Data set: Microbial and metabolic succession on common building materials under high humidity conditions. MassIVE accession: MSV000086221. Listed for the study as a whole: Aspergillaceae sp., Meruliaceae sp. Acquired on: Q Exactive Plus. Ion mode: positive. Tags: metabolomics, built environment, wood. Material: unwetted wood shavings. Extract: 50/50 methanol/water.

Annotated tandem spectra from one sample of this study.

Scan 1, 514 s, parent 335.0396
- >50%: 197.008 [C8H5O6+ (C7H6O3 lost)]
- 10-50%: 289.035 [C14H9O7+ (CH2O2 lost)],299.018
- <10%: 153.018 [C7H5O4+ (C8H6O5 lost)],167.069,317.027 [C15H9O8+ (H2O lost)]
What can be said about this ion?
Tentative composition C15H11O9+.

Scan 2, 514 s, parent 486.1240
- >50%: 153.018 [C7H5O4+]
- 10-50%: 171.029 [C7H7O5+],297.060 [C13H13O8+ (C7H11NO5 lost)]
- <10%: 81.034 [C5H5O+],97.028 [C5H5O2+],127.039 [C6H7O3+],137.023 [C7H5O3+]
Best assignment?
Ion C20H24NO13+, likely [M+NH4]+ of C20H20O13; structure open.

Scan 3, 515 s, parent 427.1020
- >50%: 217.049 [C12H9O4+],241.049 [C14H9O4+ (C8H10O5 lost)],259.060 [C14H11O5+ (C8H8O4 lost)]
- 10-50%: 123.043 [C7H7O2+],163.039 [C9H7O3+],271.059 [C15H11O5+ (C7H8O4 lost)]
- <10%: 70.897,76.912,139.039 [C7H7O3+],149.060 [C9H9O2+],189.055 [C11H9O3+],247.060 [C13H11O5+ (C9H8O4 lost)],287.779,409.088
Best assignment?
Composition C22H19O9+; not identified further.
Possible structures for C22H18O9 [M+H]+ (probability): Oc1cc(C=Cc2c(O)cc(O)c(C=Cc3cc(O)c(O)c(O)c3)c2O)cc(O)c1O: 0.05; Cc1cc(C2Oc3cc(O)cc(O)c3CC2O)c2cc(OC=O)cc(=O)c(O)c2c1O: 0.05; none of these: 0.90

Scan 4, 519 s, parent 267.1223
- >50%: 249.112 [C14H17O4+ (H2O lost)]
- 10-50%: 159.080 [C11H11O+ (C3H8O4 lost)],187.075 [C12H11O2+ (C2H8O3 lost)],189.091 [C12H13O2+ (C2H6O3 lost)]
- <10%: 129.070 [C10H9+ (C4H10O5 lost)],131.085 [C10H11+ (C4H8O5 lost)],157.065 [C11H9O+ (C3H10O4 lost)],161.096 [C11H13O+ (C3H6O4 lost)],171.080 [C12H11O+ (C2H8O4 lost)],204.078,219.101 [C13H15O3+ (CH4O2 lost)],221.117 [C13H17O3+ (CH2O2 lost)],231.101 [C14H15O3+ (2 H2O lost)],250.115
Which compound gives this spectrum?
Ion C14H19O5+, likely [M+H]+ of C14H18O5; structure open.

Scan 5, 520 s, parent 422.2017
- >50%: 137.096 [C9H13O+],161.096 [C11H13O+],165.091 [C10H13O2+],207.101 [C12H15O3+]
- 10-50%: 109.101 [C8H13+],189.091 [C12H13O2+],249.111
- <10%: 143.086 [C11H11+],147.080 [C10H11O+],167.070 [C9H11O3+],179.107 [C11H15O2+]
What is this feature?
Ion C18H32NO10+, likely [M+NH4]+ of C18H28O10; structure open.
Possible structures for C18H28O10 [M+NH4]+ (probability): CC(=CC=CCC(C)C(O)CC(=O)O)C(=O)OC1OC(CO)C(O)C(O)C1O: 0.06; CC(=CC=CCC(C)C(CC(=O)O)OC1OC(CO)C(O)C(O)C1O)C(=O)O: 0.04; none of these: 0.90

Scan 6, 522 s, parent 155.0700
- >50%: 95.049 [C6H7O+ (C2H4O2 lost)]
- 10-50%: 72.937,77.038 [C6H5+ (C2H6O3 lost)],113.964,123.044 [C7H7O2+ (CH4O lost)],155.070 [C8H11O3+ precursor]
- <10%: 67.054 [C5H7+ (C3H4O3 lost)],95.085,96.052,109.101,140.047
What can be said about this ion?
Ion C8H11O3+, likely [M+H]+ of C8H10O3; structure open. Class: Phenols.
Possible structures for C8H10O3 [M+H]+ (probability): Syringol, COc1cccc(OC)c1O: 0.22; none of these: 0.78

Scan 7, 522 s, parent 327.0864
- >50%: 175.039 [C10H7O3+ (C8H8O3 lost)]
- 10-50%: 98.984,205.049 [C11H9O4+ (C7H6O2 lost)]
- <10%: 75.026,123.044 [C7H7O2+],147.044 [C9H7O2+ (C9H8O4 lost)],163.039 [C9H7O3+ (C9H8O3 lost)],177.055,189.054 [C11H9O3+ (C7H6O3 lost)],217.049 [C12H9O4+ (C6H6O2 lost)],309.075 [C18H13O5+ (H2O lost)]
What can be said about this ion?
Composition C18H15O6+; not identified further.

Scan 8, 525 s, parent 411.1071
- >50%: 217.049 [C12H9O4+ (C10H10O4 lost)],271.060 [C15H11O5+ (C7H8O3 lost)]
- 10-50%: 123.044 [C7H7O2+],139.039 [C7H7O3+],241.049 [C14H9O4+ (C8H10O4 lost)],259.060 [C14H11O5+ (C8H8O3 lost)],283.060 [C16H11O5+ (C6H8O3 lost)]
- <10%: 163.039 [C9H7O3+],189.054 [C11H9O3+],231.065 [C13H11O4+ (C9H8O4 lost)],243.065 [C14H11O4+ (C8H8O4 lost)],255.065 [C15H11O4+ (C7H8O4 lost)],272.063
Which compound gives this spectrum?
Composition C22H19O8+; not identified further.

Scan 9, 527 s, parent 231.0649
- >50%: 231.065 [C13H11O4+ precursor]
- 10-50%: 213.054 [C13H9O3+ (H2O lost)]
- <10%: 52.069,80.062,86.032,185.060 [C12H9O2+ (CH2O2 lost)],203.070 [C12H11O3+ (CO lost)],213.088
What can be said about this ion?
Composition C13H11O4+; not identified further.

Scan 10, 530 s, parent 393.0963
- >50%: 271.060 [C15H11O5+ (C7H6O2 lost)]
- 10-50%: 123.044 [C7H7O2+],137.060 [C8H9O2+],149.023 [C8H5O3+],150.026,167.071,229.050 [C13H9O4+ (C9H8O3 lost)],241.049 [C14H9O4+ (C8H8O3 lost)],255.065 [C15H11O4+ (C7H6O3 lost)],283.059 [C16H11O5+ (C6H6O2 lost)],393.097 [C22H17O7+ precursor]
- <10%: 106.095,153.018 [C7H5O4+],157.913
Best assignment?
Tentative composition C22H17O7+.

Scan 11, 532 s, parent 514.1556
- >50%: 153.018 [C7H5O4+]
- 10-50%: 171.029 [C7H7O5+],297.060 [C13H13O8+]
- <10%: 81.033 [C5H5O+],97.028 [C5H5O2+],127.039 [C6H7O3+],154.022
Annotation?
Ion C22H28NO13+, likely [M+NH4]+ of C22H24O13; structure open.

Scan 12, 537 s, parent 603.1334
- >50%: 153.018 [C7H5O4+]
- 10-50%: 171.028 [C7H7O5+],243.065 [C14H11O4+],271.060 [C15H11O5+]
- <10%: 81.033 [C5H5O+],97.028 [C5H5O2+],127.039 [C6H7O3+],297.059 [C13H13O8+]
Identity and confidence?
Composition C28H27O15+; not identified further.

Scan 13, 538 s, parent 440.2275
- >50%: 167.070 [C9H11O3+]
- 10-50%: 123.044 [C7H7O2+],163.075 [C10H11O2+],193.086 [C11H13O3+],273.039,313.034
- <10%: 137.023 [C7H5O3+],161.059 [C10H9O2+],181.086 [C10H13O3+],233.117 [C14H17O3+],243.065,271.060
Annotation?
Ion C22H34NO8+, likely [M+NH4]+ of C22H30O8; structure open.
Possible structures for C22H30O8 [M+NH4]+ (probability): 5,5'-Dimethoxysecoisolariciresinol, COc1cc(CC(CO)C(CO)Cc2cc(OC)c(O)c(OC)c2)cc(OC)c1O: 0.34; COc1cc(CC(O)C(O)CC(O)CCc2cc(OC)c(O)c(OC)c2)ccc1O: 0.05; none of these: 0.61

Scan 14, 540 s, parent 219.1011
- >50%: 189.091 [C12H13O2+ (CH2O lost)],219.101 [C13H15O3+ precursor]
- 10-50%: 89.059,131.086 [C10H11+ (C3H4O3 lost)],157.064 [C11H9O+ (C2H6O2 lost)],159.080 [C11H11O+ (C2H4O2 lost)],169.064 [C12H9O+ (CH6O2 lost)],174.067 [C11H10O2+•],201.091 [C13H13O2+ (H2O lost)]
- <10%: 129.069 [C10H9+ (C3H6O3 lost)],141.070 [C11H9+ (C2H6O3 lost)],175.075 [C11H11O2+ (C2H4O lost)],186.067,190.095
Annotation?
Composition C13H15O3+; not identified further.

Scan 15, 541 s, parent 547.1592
- >50%: 107.049 [C7H7O+],123.044 [C7H7O2+],271.060 [C15H11O5+]
- 10-50%: 119.049 [C8H7O+],135.044 [C8H7O2+],147.044 [C9H7O2+],215.070 [C13H11O3+],229.050 [C13H9O4+],241.049 [C14H9O4+],393.096 [C22H17O7+ (C8H10O3 lost)]
- <10%: 124.047,139.039 [C7H7O3+],216.075,229.086 [C14H13O3+]
Annotation?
Ion C30H27O10+, likely [M+H]+ of C30H26O10; structure open. Class: Flavonoids.

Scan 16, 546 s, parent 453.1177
- >50%: 123.044 [C7H7O2+],139.039 [C7H7O3+],163.039 [C9H7O3+],273.075 [C15H13O5+ (C9H8O4 lost)]
- 10-50%: 111.044 [C6H7O2+],135.044 [C8H7O2+],137.023 [C7H5O3+],147.044 [C9H7O2+],151.039 [C8H7O3+],165.054 [C9H9O3+],221.045 [C11H9O5+],271.061 [C15H11O5+ (C9H10O4 lost)],283.060 [C16H11O5+ (C8H10O4 lost)],301.070 [C16H13O6+ (C8H8O3 lost)]
Which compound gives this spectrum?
Ion C24H21O9+, likely [M+H]+ of C24H20O9; structure open. Class: Flavonoids.
Possible structures for C24H20O9 [M+H]+ (probability): Cinchonain-Ib, O=C1CC(c2ccc(O)c(O)c2)c2c(cc(O)c3c2OC(c2ccc(O)c(O)c2)C(O)C3)O1: 0.23; O=C(C=Cc1ccc(O)c(O)c1)OC1Cc2c(O)cc(O)cc2OC1c1ccc(O)c(O)c1: 0.05; cinchonain Id, O=C1CC(c2ccc(O)c(O)c2)c2c(O)cc3c(c2O1)CC(O)C(c1ccc(O)c(O)c1)O3: 0.04; CC(=O)Oc1ccccc1C(=O)OC1Cc2c(O)cc(O)cc2OC1c1ccc(O)c(O)c1: 0.04; none of these: 0.64

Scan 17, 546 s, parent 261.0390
- >50%: 261.039 [C13H9O6+ precursor]
- 10-50%: 123.044,215.034 [C12H7O4+ (CH2O2 lost)],215.070,243.028 [C13H7O5+ (H2O lost)]
- <10%: 133.029 [C8H5O2+ (C5H4O4 lost)],151.039,190.985,243.066
Annotation?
Composition C13H9O6+; not identified further.
Possible structures for C13H8O6 [M+H]+ (probability): 3,4,7,9-tetrahydroxybenzo[c]chromen-6-one, O=c1oc2c(O)c(O)ccc2c2cc(O)cc(O)c12: 0.14; 3,4,7,8-tetrahydroxybenzo[c]chromen-6-one, O=c1oc2c(O)c(O)ccc2c2ccc(O)c(O)c12: 0.04; 3-O-demethylaltenuisol, O=c1oc2cc(O)c(O)cc2c2cc(O)cc(O)c12: 0.04; none of these: 0.78

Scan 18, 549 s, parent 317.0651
- >50%: 302.041 [C15H10O7+•],317.065 [C16H13O7+ precursor]
- <10%: 63.957,137.022 [C7H5O3+ (C9H8O4 lost)],153.018 [C7H5O4+ (C9H8O3 lost)],154.021,183.952,299.056 [C16H11O6+ (H2O lost)],303.044,306.889
What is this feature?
Composition C16H13O7+; not identified further. Class: Flavonoids.

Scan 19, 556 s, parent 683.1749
- >50%: 361.070 [C21H13O6+]
- 10-50%: 123.044 [C7H7O2+],189.018,231.065 [C13H11O4+],241.049 [C14H9O4+],255.066 [C15H11O4+],259.059 [C14H11O5+],271.059 [C15H11O5+],283.059 [C16H11O5+],362.073,373.069 [C22H13O6+],379.080 [C21H15O7+],391.081 [C22H15O7+],403.081 [C23H15O7+]
Best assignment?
Ion C37H31O13+, likely [M+H]+ of C37H30O13; structure open.

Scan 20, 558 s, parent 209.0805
- >50%: 149.060 [C9H9O2+ (C2H4O2 lost)],177.054 [C10H9O3+ feruloyl acylium],191.070 [C11H11O3+ (H2O lost)],209.080 [C11H13O4+ precursor]
- 10-50%: 55.018 [C3H3O+ (C8H10O3 lost)],93.070 [C7H9+ (C4H4O4 lost)],103.054 [C8H7+ (C3H6O4 lost)],121.065 [C8H9O+ (C3H4O3 lost)],131.049 [C9H7O+ (C2H6O3 lost)],145.028 [C9H5O2+ (C2H8O2 lost)],153.054 [C8H9O3+ (C3H4O lost)],181.086
- <10%: 117.033 [C8H5O+ (C3H8O3 lost)],163.075
What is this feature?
[M+H]+, C11H12O4, COc1cc(C=CC=O)cc(OC)c1O, Sinapaldehyde [level 2]. Compound class: Benzenoids / Phenols.

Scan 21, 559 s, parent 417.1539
- >50%: 167.070 [C9H11O3+]
- 10-50%: 173.060 [C11H9O2+],181.050 [C9H9O4+]
- <10%: 58.908,74.901,112.955,199.765,215.991,271.063,380.912
Which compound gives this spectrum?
Composition C22H25O8+; not identified further.
Possible structures for C22H26O9 [M+H-H2O]+ (probability): Ciwujiatone, COc1cc(C(=O)C2COC(c3cc(OC)c(O)c(OC)c3)C2CO)cc(OC)c1O: 0.34; none of these: 0.66

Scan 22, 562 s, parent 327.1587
- >50%: 98.984,137.060 [C8H9O2+ (C12H14O2 lost)],163.075 [C10H11O2+ (C10H12O2 lost)]
- 10-50%: 75.026,133.064 [C9H9O+ (C11H14O3 lost)]
- <10%: 70.904,118.095,145.066,151.076
What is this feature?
Composition C20H23O4+; not identified further.
Possible structures (probability): Secoisolariciresinol, COc1cc(CC(CO)C(CO)Cc2ccc(O)c(OC)c2)ccc1O as [M+H-2H2O]+: 0.30; CC=Cc1cc(OC)c2c(c1)C(C)C(c1ccc(O)c(OC)c1)O2 as [M+H]+: 0.05; none of these: 0.65

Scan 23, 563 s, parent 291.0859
- >50%: 123.044 [C7H7O2+ (C8H8O4 lost)]
- 10-50%: 135.044 [C8H7O2+ (C7H8O4 lost)],137.023 [C7H5O3+ (C8H10O3 lost)],163.039 [C9H7O3+ (C6H8O3 lost)]
- <10%: 107.049 [C7H7O+ (C8H8O5 lost)],111.044 [C6H7O2+ (C9H8O4 lost)],124.047,139.039 [C7H7O3+ (C8H8O3 lost)],245.081 [C14H13O4+ (CH2O2 lost)],255.065 [C15H11O4+ (2 H2O lost)]
Which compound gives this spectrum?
Ion C15H15O6+, likely [M+H]+ of C15H14O6; structure open.
Possible structures for C15H14O6 [M+H]+ (probability): 3,4,2',4',alpha-Pentahydroxydihydrochalcone, O=C(c1ccc(O)cc1O)C(O)Cc1ccc(O)c(O)c1: 0.21; none of these: 0.79

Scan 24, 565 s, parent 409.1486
- >50%: 153.018 [C7H5O4+]
- 10-50%: 137.023 [C7H5O3+],227.055 [C10H11O6+ (C10H14O3 lost)],257.044
- <10%: 133.065 [C9H9O+],163.039 [C9H7O3+]
What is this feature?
Ion C20H25O9+, likely [M+H]+ of C20H24O9; structure open. Class: Benzene and substituted derivatives.
Possible structures for C20H24O9 [M+H]+ (probability): COc1cc(CCCO)ccc1OC(CO)COC(=O)c1cc(O)c(O)c(O)c1 (in silico): 0.10; none of these: 0.90

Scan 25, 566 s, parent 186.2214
- >50%: 186.221 [C12H28N+ precursor]
- 10-50%: 57.070 [C4H9+ (C8H19N lost)],67.054,71.085 [C5H11+ (C7H17N lost)],85.101 [C6H13+ (C6H15N lost)],93.070,169.159
- <10%: 69.045,81.070,88.075,109.101,123.117,153.055,167.099
Annotation?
Composition C12H28N+; not identified further. Class: Organonitrogen compounds.

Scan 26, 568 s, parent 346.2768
- >50%: 75.026 [C3H7S+],286.219 [C16H32NOS+ (C3H8O lost)]
- 10-50%: 117.073 [C6H13S+],137.060,304.229 [C16H34NO2S+ (C3H6 lost)]
What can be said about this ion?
Level 4: C19H39NO2S | [M+H]+.

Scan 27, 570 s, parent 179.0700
- >50%: 147.044 [C9H7O2+ coumaroyl acylium],161.060 [C10H9O2+ (H2O lost)],179.070 [C10H11O3+ precursor]
- 10-50%: 56.965,105.070 [C8H9+ (C2H2O3 lost)],119.049 [C8H7O+ (C2H4O2 lost)],133.065 [C9H9O+ (CH2O2 lost)]
- <10%: 55.018 [C3H3O+ (C7H8O2 lost)],75.026,91.054 [C7H7+ benzyl/tropylium],118.031,148.047,162.063
Which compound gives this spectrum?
Level 2: Coniferyl aldehyde | C10H10O3 | [M+H]+ | COc1cc(C=CC=O)ccc1O. Belongs to Benzenoids > Phenols.

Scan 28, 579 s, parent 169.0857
- >50%: 93.070 [C7H9+ (C2H4O3 lost)],107.085 [C8H11+ (CH2O3 lost)],109.065 [C7H9O+ (C2H4O2 lost)],133.101,137.059 [C8H9O2+ (CH4O lost)]
- 10-50%: 81.070 [C6H9+ (C3H4O3 lost)],91.054 [C7H7+ (C2H6O3 lost)],109.101,123.117,128.107,128.950,151.039,151.112,169.086 [C9H13O3+ precursor]
Best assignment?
Composition C9H13O3+; not identified further.

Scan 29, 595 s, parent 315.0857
- >50%: 300.062 [C16H12O6+•],315.085 [C17H15O6+ precursor]
- 10-50%: 91.054 [C7H7+],149.059 [C9H9O2+ (C8H6O4 lost)]
- <10%: 92.058,107.048 [C7H7O+],149.023 [C8H5O3+ (C9H10O3 lost)],150.027,153.018 [C7H5O4+ (C10H10O2 lost)],228.060
What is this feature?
Ion C17H15O6+, likely [M+H]+ of C17H14O6; structure open.

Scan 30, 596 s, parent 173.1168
- >50%: 67.054 [C5H7+ (C4H10O3 lost)],109.101 [C8H13+ (CH2O2 + H2O lost)]
- 10-50%: 95.085 [C7H11+ (C2H6O3 lost)],119.085 [C9H11+ (3 H2O lost)],132.003
- <10%: 59.049 [C3H7O+ (C6H10O2 lost)],79.999,83.049 [C5H7O+ (C4H10O2 lost)],104.008,110.104,122.019,130.159,150.014,155.107
What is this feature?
Ion C9H17O3+, likely [M+H]+ of C9H16O3; structure open.

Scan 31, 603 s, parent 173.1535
- >50%: 67.054 [C5H7+ (C5H14O2 lost)],109.101 [C8H13+ (C2H8O2 lost)],132.003
- 10-50%: 83.049 [C5H7O+ (C5H14O lost)],95.085 [C7H11+ (C3H10O2 lost)],104.008,155.105
- <10%: 59.049 [C3H7O+ (C7H14O lost)],62.060,64.050,81.070 [C6H9+ (C4H12O2 lost)],83.086 [C6H11+ (C4H10O2 lost)]
What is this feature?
Ion C10H21O2+, likely [M+H]+ of C10H20O2; structure open.
Possible structures for C10H20O2 [M+H]+ (probability): Terpin, CC1(O)CCC(C(C)(C)O)CC1: 0.07; P-Menthane-3,8-diol, CC1CCC(C(C)(C)O)C(O)C1: 0.03; none of these: 0.90

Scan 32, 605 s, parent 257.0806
- >50%: 137.023 [C7H5O3+ (C8H8O lost)],257.080 [C15H13O4+ precursor]
- 10-50%: 99.044,123.044,147.044 [C9H7O2+ (C6H6O2 lost)],163.075,211.075 [C14H11O2+ (CH2O2 lost)],239.070 [C15H11O3+ (H2O lost)]
- <10%: 51.934,56.915,58.057,111.044,179.034,242.057 [C14H10O4+•]
What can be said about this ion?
Formula C15H12O4, ion [M+H]+. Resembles isoliquiritigenin (O=C(C=Cc1ccc(O)cc1)c1ccc(O)cc1O) but not peak for peak; possibly an isomer. The isomer Liquiritigenin (O=C1CC(c2ccc(O)cc2)Oc2cc(O)ccc21) fits about as well. Class: Phenylpropanoids and polyketides > Linear 1,3-diarylpropanoids.

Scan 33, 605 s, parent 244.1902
- >50%: 163.148 [C12H19+ (CH7NO3 lost)],180.174 [C12H22N+ (CH2O2 + H2O lost)],208.168 [C13H22NO+ (2 H2O lost)],226.180 [C13H24NO2+ (H2O lost)]
- 10-50%: 81.070 [C6H9+ (C7H17NO3 lost)],107.086 [C8H11+ (C5H15NO3 lost)],121.101 [C9H13+ (C4H13NO3 lost)],173.132 [C13H17+ (H9NO3 lost)],181.160,183.044,198.185 [C12H24NO+ (CH2O2 lost)],201.054
- <10%: 69.070 [C5H9+ (C8H17NO3 lost)],97.101 [C7H13+ (C6H13NO3 lost)]
What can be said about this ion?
Ion C13H26NO3+, likely [M+H]+ of C13H25NO3; structure open. Class: Fatty Acyls.
Possible structures for C13H25NO3 [M+H]+ (probability): 13-amino-13-oxotridecanoic acid, NC(=O)CCCCCCCCCCCC(=O)O (in silico): 0.21; none of these: 0.79
